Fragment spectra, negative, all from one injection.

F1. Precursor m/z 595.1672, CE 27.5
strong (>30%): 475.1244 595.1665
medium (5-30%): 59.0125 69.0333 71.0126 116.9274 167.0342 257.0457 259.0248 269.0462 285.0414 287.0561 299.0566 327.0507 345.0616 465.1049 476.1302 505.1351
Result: Ion C27H31O15-, likely [M-H]- of C27H32O15; structure open. (p = 0.93).
Assigned peaks: 595.1665 = precursor; 505.1351 = C24H25O12- (C3H6O3 lost); 475.1244 = C23H23O11-; 465.1049 = C21H21O12-; 345.0616 = C17H13O8-; 327.0507 = C17H11O7-; 299.0566 = C16H11O6-; 287.0561 = C15H11O6-; 285.0414 = C15H9O6-; 269.0462 = C15H9O5-; 259.0248 = C13H7O6-; 257.0457 = C14H9O5-

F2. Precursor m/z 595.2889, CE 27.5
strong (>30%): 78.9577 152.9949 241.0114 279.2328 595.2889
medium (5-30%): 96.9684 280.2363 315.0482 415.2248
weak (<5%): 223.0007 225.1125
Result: Fragments are those of a lysophosphatidylinositol. Mass fits LPI 18:2, C27H49O12P, as [M-H]-.
Assigned peaks: 595.2889 = precursor; 415.2248 = C21H36O6P-; 315.0482 = C9H16O10P-; 279.2328 = C18H31O2-; 241.0114 = C6H10O8P-

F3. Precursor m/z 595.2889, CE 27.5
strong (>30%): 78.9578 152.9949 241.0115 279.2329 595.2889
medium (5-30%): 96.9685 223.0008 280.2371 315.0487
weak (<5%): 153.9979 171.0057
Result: lysophosphatidylinositol; LPI 18:2; C27H49O12P; [M-H]-. The chain is known only by its carbons and double bonds.
Assigned peaks: 595.2889 = precursor; 315.0487 = C9H16O10P-; 279.2329 = C18H31O2-; 241.0115 = C6H10O8P-; 223.0008 = C6H8O7P-

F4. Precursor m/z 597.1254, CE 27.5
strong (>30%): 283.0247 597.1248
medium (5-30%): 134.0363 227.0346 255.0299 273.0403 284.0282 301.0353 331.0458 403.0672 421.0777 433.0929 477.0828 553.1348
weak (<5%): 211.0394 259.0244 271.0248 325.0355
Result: Ion C29H25O14-, likely [M-H]- of C29H26O14; structure open. Likely class: Benzopyrans. (p = 1.00).
Assigned peaks: 597.1248 = precursor; 553.1348 = C28H25O12- (CO2 lost); 477.0828 = C25H17O10-; 433.0929 = C24H17O8-; 421.0777 = C19H17O11-; 403.0672 = C19H15O10-; 331.0458 = C16H11O8-; 325.0355 = C17H9O7-; 301.0353 = C15H9O7-; 273.0403 = C14H9O6-; 227.0346 = C13H7O4-; 211.0394 = C13H7O3-

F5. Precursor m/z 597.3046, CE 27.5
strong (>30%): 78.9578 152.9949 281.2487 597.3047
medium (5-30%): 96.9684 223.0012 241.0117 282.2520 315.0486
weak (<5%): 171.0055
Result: Lipid: LPI 18:1 (C27H51O12P, [M-H]-). Double-bond position and branching are not determined.
Assigned peaks: 597.3047 = precursor; 315.0486 = C9H16O10P-; 281.2487 = C18H33O2-; 241.0117 = C6H10O8P-; 223.0012 = C6H8O7P-

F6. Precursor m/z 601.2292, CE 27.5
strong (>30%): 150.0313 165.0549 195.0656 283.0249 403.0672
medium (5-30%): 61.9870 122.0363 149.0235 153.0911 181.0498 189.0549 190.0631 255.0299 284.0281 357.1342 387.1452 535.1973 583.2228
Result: Composition C31H37O12-; not identified further. (p = 0.99).
Assigned peaks: 535.1973 = C30H31O9- (CH6O3 lost); 403.0672 = C19H15O10-; 387.1452 = C21H23O7-; 357.1342 = C20H21O6-; 195.0656 = C10H11O4-

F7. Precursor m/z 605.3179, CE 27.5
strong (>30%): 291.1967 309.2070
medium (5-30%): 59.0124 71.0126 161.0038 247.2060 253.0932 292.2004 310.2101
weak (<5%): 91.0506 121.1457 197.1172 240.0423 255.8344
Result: Composition C29H49O13-; not identified further. (p = 0.91).
Assigned peaks: 309.2070 = C18H29O4-; 291.1967 = C18H27O3-; 253.0932 = C9H17O8-

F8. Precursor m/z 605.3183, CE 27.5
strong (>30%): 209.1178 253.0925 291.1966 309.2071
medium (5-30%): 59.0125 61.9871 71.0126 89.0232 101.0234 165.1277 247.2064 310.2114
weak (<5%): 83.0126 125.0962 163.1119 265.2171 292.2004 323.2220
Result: Composition C29H49O13-; not identified further. (p = 0.91).
Assigned peaks: 309.2071 = C18H29O4-; 291.1966 = C18H27O3-; 265.2171 = C17H29O2-; 253.0925 = C9H17O8-; 247.2064 = C17H27O-; 209.1178 = C12H17O3-; 165.1277 = C11H17O-

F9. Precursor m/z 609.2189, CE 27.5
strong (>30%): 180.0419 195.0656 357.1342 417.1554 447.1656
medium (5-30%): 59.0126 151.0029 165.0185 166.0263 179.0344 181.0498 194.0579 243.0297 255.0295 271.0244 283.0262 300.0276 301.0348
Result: Composition C29H37O14-; not identified further. (p = 0.96).
Assigned peaks: 447.1656 = C23H27O9-; 417.1554 = C22H25O8-; 357.1342 = C20H21O6-; 300.0276 = C15H8O7-•; 243.0297 = C13H7O5-; 195.0656 = C10H11O4-; 194.0579 = C10H10O4-•; 179.0344 = C9H7O4-

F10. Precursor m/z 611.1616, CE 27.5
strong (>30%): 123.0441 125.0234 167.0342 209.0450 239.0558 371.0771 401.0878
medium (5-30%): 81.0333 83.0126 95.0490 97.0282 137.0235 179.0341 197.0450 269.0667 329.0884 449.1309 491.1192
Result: Ion C27H31O16-, likely [M-H]- of C27H32O16; structure open. (p = 0.99).
Assigned peaks: 491.1192 = C23H23O12-; 449.1309 = C18H25O13-; 401.0878 = C20H17O9-; 371.0771 = C19H15O8-; 329.0884 = C14H17O9-; 269.0667 = C12H13O7-; 239.0558 = C11H11O6-; 209.0450 = C10H9O5-; 197.0450 = C9H9O5-

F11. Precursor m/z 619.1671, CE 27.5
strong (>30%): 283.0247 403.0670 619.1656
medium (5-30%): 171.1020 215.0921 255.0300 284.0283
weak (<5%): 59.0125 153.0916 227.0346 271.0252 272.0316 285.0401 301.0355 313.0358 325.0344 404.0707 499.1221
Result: Ion C29H31O15-, likely [M-H]- of C29H32O15; structure open. (p = 0.94).
Assigned peaks: 619.1656 = precursor; 403.0670 = C19H15O10-; 215.0921 = C10H15O5-; 171.1020 = C9H15O3-

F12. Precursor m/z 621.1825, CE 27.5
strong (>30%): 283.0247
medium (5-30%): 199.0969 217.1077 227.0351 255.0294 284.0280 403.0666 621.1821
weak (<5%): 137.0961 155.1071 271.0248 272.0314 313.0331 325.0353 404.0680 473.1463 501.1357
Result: Ion C29H33O15-, likely [M-H]- of C29H34O15; structure open. (p = 0.99).
Assigned peaks: 621.1821 = precursor; 403.0666 = C19H15O10-; 227.0351 = C13H7O4-; 217.1077 = C10H17O5-; 199.0969 = C10H15O4-

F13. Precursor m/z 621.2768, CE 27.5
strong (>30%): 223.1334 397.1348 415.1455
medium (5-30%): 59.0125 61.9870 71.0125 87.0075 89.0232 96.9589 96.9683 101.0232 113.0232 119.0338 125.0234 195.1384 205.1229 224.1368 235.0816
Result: Composition C28H45O15-; not identified further. (p = 0.96).
Assigned peaks: 415.1455 = C15H27O13-; 397.1348 = C15H25O12-; 223.1334 = C13H19O3-; 205.1229 = C13H17O2-; 195.1384 = C12H19O2-

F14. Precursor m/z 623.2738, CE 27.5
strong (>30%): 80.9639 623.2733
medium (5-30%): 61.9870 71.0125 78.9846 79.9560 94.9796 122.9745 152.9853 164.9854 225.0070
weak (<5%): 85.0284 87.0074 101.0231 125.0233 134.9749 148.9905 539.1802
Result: No confident match or formula.

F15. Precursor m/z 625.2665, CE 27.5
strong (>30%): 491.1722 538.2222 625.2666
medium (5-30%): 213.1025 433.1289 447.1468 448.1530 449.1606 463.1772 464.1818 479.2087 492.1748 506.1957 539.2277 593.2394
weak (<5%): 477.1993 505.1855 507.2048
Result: Ion C35H37N4O7-, likely [M-H]- of C35H38N4O7; structure open. (p = 0.94).
Assigned peaks: 625.2666 = precursor; 593.2394 = C34H33N4O6- (CH4O lost); 538.2222 = C31H30N4O5-•; 507.2048 = C30H27N4O4-; 506.1957 = C30H26N4O4-•; 505.1855 = C27H27N3O7-•; 491.1722 = C29H23N4O4-; 477.1993 = C34H25N2O-; 449.1606 = C26H25O7-; 448.1530 = C24H22N3O6-; 433.1289 = C25H21O7-

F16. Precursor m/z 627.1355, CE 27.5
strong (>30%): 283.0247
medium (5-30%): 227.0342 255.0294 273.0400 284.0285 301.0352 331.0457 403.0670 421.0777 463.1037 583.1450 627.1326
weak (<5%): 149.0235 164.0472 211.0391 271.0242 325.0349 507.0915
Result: Ion C30H27O15-, likely [M-H]- of C30H28O15; structure open. (p = 0.99).
Structure candidates for C30H28O15 [M-H]-, most likely first: COc1cc(C=CC(=O)OC2C(c3c(O)cc4oc5cc(O)c(O)cc5c(=O)c4c3O)OC(CO)C(O)C2O)cc(OC)c1O (in silico) (0.19); something else (0.81)
Assigned peaks: 627.1326 = precursor; 583.1450 = C29H27O13- (CO2 lost); 463.1037 = C25H19O9-; 421.0777 = C19H17O11-; 403.0670 = C19H15O10-; 331.0457 = C16H11O8-; 325.0349 = C17H9O7-; 301.0352 = C15H9O7-; 273.0400 = C14H9O6-

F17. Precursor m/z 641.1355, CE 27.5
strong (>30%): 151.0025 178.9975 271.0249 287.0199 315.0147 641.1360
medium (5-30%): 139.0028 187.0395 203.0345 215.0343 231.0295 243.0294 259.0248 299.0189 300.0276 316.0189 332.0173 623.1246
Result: Ion C27H29O18-, likely [M-H]- of C27H30O18; structure open. Likely class: Flavonoids. (p = 0.97).
Assigned peaks: 641.1360 = precursor; 623.1246 = C27H27O17- (H2O lost); 332.0173 = C15H8O9-•; 300.0276 = C15H8O7-•; 259.0248 = C13H7O6-; 243.0294 = C13H7O5-; 231.0295 = C12H7O5-; 215.0343 = C12H7O4-; 203.0345 = C11H7O4-; 187.0395 = C11H7O3-

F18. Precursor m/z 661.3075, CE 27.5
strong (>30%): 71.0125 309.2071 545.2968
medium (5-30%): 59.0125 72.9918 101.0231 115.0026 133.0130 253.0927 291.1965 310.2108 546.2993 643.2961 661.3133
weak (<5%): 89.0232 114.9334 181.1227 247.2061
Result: Ion C31H49O15-, likely [M-H]- of C31H50O15; structure open. (p = 0.94).
Assigned peaks: 661.3133 = precursor; 643.2961 = C31H47O14- (H2O lost); 545.2968 = C27H45O11-; 309.2071 = C18H29O4-; 291.1965 = C18H27O3-; 253.0927 = C9H17O8-

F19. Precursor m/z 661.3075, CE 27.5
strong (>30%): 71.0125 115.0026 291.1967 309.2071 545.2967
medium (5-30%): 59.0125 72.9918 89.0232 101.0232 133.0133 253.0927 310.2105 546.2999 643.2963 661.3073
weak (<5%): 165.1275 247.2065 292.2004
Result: Ion C31H49O15-, likely [M-H]- of C31H50O15; structure open. (p = 0.95).
Assigned peaks: 661.3073 = precursor; 643.2963 = C31H47O14- (H2O lost); 545.2967 = C27H45O11-; 309.2071 = C18H29O4-; 291.1967 = C18H27O3-; 253.0927 = C9H17O8-; 247.2065 = C17H27O-

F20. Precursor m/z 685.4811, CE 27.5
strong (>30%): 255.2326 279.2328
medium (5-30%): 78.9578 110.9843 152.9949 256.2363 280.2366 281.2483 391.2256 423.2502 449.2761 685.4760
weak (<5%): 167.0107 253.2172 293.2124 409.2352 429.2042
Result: Ion C38H70O8P-, likely [M-H]- of C38H71O8P; structure open. Likely class: Glycerophospholipids. (p = 0.99).
Structure candidates for C38H71O8P [M-H]-, most likely first: CCCCCC=CCC=CCCCCCCCC(=O)OCC(COP(=O)(O)OC)OC(=O)CCCCCCCCCCCCCCC (in silico) (0.13); CCCCCCC=CCCCCCCCC(=O)OCC(COP(=O)(O)OC)OC(=O)CCCCCCCC=CCCCCCCCC (0.11); CCCCCCCC=CCCCCCCCC(=O)OCC(COP(=O)(O)OC)OC(=O)CCCCCCCC=CCCCCCCC (0.04); something else (0.72)
Assigned peaks: 685.4760 = precursor; 391.2256 = C19H36O6P-; 281.2483 = C18H33O2-; 279.2328 = C18H31O2-; 255.2326 = C16H31O2-

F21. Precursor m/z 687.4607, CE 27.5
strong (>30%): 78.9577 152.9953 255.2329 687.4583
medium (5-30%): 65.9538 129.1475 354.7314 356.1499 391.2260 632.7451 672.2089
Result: Lipid PA 34:2;O (C37H69O9P, [M-H]-); chains and positions are not fixed. (p = 0.93).
Assigned peaks: 687.4583 = precursor; 391.2260 = C19H36O6P-; 255.2329 = C16H31O2-; 152.9953 = C3H6O5P-

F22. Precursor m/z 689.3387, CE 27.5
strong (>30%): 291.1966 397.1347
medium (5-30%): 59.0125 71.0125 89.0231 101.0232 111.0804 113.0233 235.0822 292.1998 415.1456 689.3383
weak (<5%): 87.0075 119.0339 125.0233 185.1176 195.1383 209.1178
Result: Composition C33H53O15-; not identified further. Likely class: Fatty Acyls. (p = 0.96).
Assigned peaks: 689.3383 = precursor; 415.1456 = C15H27O13-; 397.1347 = C15H25O12-; 291.1966 = C18H27O3-; 235.0822 = C9H15O7-

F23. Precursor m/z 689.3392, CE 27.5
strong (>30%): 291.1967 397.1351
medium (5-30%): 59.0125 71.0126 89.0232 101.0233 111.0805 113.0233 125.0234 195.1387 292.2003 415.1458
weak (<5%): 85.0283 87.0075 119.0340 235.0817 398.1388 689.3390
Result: Composition C33H53O15-; not identified further. Likely class: Fatty Acyls. (p = 0.96).
Assigned peaks: 689.3390 = precursor; 415.1458 = C15H27O13-; 397.1351 = C15H25O12-; 291.1967 = C18H27O3-; 235.0817 = C9H15O7-; 195.1387 = C12H19O2-

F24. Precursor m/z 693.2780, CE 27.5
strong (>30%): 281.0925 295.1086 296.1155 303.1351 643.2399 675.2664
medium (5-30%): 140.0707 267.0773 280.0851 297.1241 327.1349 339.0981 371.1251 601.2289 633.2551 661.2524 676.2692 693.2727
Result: Composition C35H41N4O11-; not identified further. (p = 0.91).
Assigned peaks: 693.2727 = precursor; 675.2664 = C35H39N4O10- (H2O lost); 661.2524 = C34H37N4O10- (CH4O lost); 643.2399 = C34H35N4O9- (CH6O2 lost); 601.2289 = C29H35N3O11-•; 371.1251 = C19H19N2O6-; 339.0981 = C18H15N2O5-; 327.1349 = C18H19N2O4-; 303.1351 = C16H19N2O4-; 297.1241 = C17H17N2O3-; 295.1086 = C17H15N2O3-; 280.0851 = C16H12N2O3-•; 267.0773 = C15H11N2O3-; 140.0707 = C5H8N4O-•

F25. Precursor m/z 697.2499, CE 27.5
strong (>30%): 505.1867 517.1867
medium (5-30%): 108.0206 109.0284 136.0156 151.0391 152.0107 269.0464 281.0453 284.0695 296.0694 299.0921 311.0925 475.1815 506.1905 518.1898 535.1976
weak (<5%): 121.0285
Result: Ion C36H41O14-, likely [M-H]- of C36H42O14; structure open. (p = 0.98).
Structure candidates for C36H42O14 [M-H]-, most likely first: COc1cc(C2Oc3c(OC)cc(C4OCC5C(c6ccc(OC7OC(CO)C(O)C(O)C7O)c(OC)c6)OCC45)cc3C2CO)ccc1O (in silico) (0.11); COc1cc(C2Oc3c(OC)cc(C4OCC5C(c6ccc(O)c(OC)c6)OCC45)cc3C2COC2OC(CO)C(O)C(O)C2O)ccc1O (in silico) (0.03); something else (0.86)
Assigned peaks: 535.1976 = C30H31O9-; 517.1867 = C30H29O8-; 505.1867 = C29H29O8-; 475.1815 = C21H31O12-; 311.0925 = C18H15O5-; 299.0921 = C17H15O5-; 281.0453 = C16H9O5-; 269.0464 = C15H9O5-

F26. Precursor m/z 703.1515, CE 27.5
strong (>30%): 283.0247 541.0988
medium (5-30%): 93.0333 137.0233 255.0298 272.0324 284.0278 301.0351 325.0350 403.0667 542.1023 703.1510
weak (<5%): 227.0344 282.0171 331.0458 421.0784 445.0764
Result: Ion C32H31O18-, likely [M-H]- of C32H32O18; structure open. Likely class: Benzopyrans. (p = 0.99).
Assigned peaks: 703.1510 = precursor; 541.0988 = C26H21O13-; 403.0667 = C19H15O10-; 331.0458 = C16H11O8-; 325.0350 = C17H9O7-; 301.0351 = C15H9O7-

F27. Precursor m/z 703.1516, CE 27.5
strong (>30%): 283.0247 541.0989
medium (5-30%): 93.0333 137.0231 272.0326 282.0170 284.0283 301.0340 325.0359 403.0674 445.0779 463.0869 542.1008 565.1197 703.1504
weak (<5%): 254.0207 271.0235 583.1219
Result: Ion C32H31O18-, likely [M-H]- of C32H32O18; structure open. Likely class: Benzopyrans. (p = 0.98).
Assigned peaks: 703.1504 = precursor; 565.1197 = C25H25O15-; 541.0989 = C26H21O13-; 445.0779 = C21H17O11-; 403.0674 = C19H15O10-; 325.0359 = C17H9O7-; 272.0326 = C14H8O6-•

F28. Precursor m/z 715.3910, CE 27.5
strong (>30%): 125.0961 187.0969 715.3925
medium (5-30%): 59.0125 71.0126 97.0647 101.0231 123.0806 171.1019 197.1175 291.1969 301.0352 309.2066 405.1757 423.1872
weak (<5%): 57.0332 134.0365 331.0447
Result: Unknown.

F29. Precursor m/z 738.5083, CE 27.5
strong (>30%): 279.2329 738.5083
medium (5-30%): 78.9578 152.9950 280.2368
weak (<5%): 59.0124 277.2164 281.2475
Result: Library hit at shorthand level: PE 18:2_18:2 | C41H74NO8P | [M-H]-. The spectrum does not separate it from *NCCOP(=O)(O)OCC(O)CO* with * = 2 chains, 36:4 in total. Belongs to phosphatidylethanolamine. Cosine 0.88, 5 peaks.
Assigned peaks: 738.5083 = precursor; 279.2329 = C18H31O2-

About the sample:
Study organism: Bombax ceiba
MS platform: Q Exactive
Study: Reference metabolome of Bombax ceiba, several tissues, redundant spectra removed
